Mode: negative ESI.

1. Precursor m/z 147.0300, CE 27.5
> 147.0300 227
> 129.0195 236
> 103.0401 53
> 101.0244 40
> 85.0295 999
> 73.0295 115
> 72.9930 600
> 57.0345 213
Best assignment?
Composition C5H7O5-; not identified further.
Peak formulas, by exact mass: 57.0345: C3H5O- | 72.9930: C2HO3- | 73.0295: C3H5O2- | 85.0295: C4H5O2- | 101.0244: C4H5O3- | 103.0401: C4H7O3- | 129.0195: C5H5O4- | 147.0300: precursor

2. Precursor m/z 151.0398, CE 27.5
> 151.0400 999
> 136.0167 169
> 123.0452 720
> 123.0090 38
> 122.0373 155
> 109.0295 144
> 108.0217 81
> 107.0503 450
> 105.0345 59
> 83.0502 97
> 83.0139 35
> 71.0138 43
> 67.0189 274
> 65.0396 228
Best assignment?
Composition C8H7O3-; not identified further.
Peak formulas, by exact mass: 65.0396: C5H5- | 67.0189: C4H3O- | 71.0138: C3H3O2- | 83.0139: C4H3O2- | 105.0345: C7H5O- | 107.0503: C7H7O- | 108.0217: C6H4O2-• | 109.0295: C6H5O2- | 122.0373: C7H6O2-• | 123.0452: C7H7O2- | 136.0167: C7H4O3-• | 151.0400: precursor

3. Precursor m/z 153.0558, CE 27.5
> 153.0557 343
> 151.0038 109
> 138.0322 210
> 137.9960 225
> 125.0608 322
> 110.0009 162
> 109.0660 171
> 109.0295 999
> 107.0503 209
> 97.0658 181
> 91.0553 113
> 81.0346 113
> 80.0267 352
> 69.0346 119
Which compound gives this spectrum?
Composition C8H9O3-; not identified further.
Peak formulas, by exact mass: 69.0346: C4H5O- | 80.0267: C5H4O-• | 81.0346: C5H5O- | 91.0553: C7H7- | 97.0658: C6H9O- | 107.0503: C7H7O- | 109.0295: C6H5O2- | 109.0660: C7H9O- | 125.0608: C7H9O2- | 138.0322: C7H6O3-• | 153.0557: precursor

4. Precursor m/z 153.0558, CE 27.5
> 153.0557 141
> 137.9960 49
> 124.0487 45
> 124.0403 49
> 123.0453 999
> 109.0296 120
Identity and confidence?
Composition C8H9O3-; not identified further.
Peak formulas, by exact mass: 109.0296: C6H5O2- | 123.0453: C7H7O2- | 153.0557: precursor

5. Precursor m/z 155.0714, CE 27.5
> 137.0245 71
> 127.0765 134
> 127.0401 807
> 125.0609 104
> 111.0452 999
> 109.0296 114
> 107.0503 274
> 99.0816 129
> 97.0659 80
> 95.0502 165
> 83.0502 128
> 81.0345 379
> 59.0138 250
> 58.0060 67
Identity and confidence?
Composition C8H11O3-; not identified further.
Peak formulas, by exact mass: 59.0138: C2H3O2- | 81.0345: C5H5O- | 83.0502: C5H7O- | 95.0502: C6H7O- | 97.0659: C6H9O- | 99.0816: C6H11O- | 107.0503: C7H7O- | 109.0296: C6H5O2- | 111.0452: C6H7O2- | 125.0609: C7H9O2- | 127.0401: C6H7O3- | 127.0765: C7H11O2-

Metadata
Source given for the study: Saraca dives
Instrument: Q Exactive
Data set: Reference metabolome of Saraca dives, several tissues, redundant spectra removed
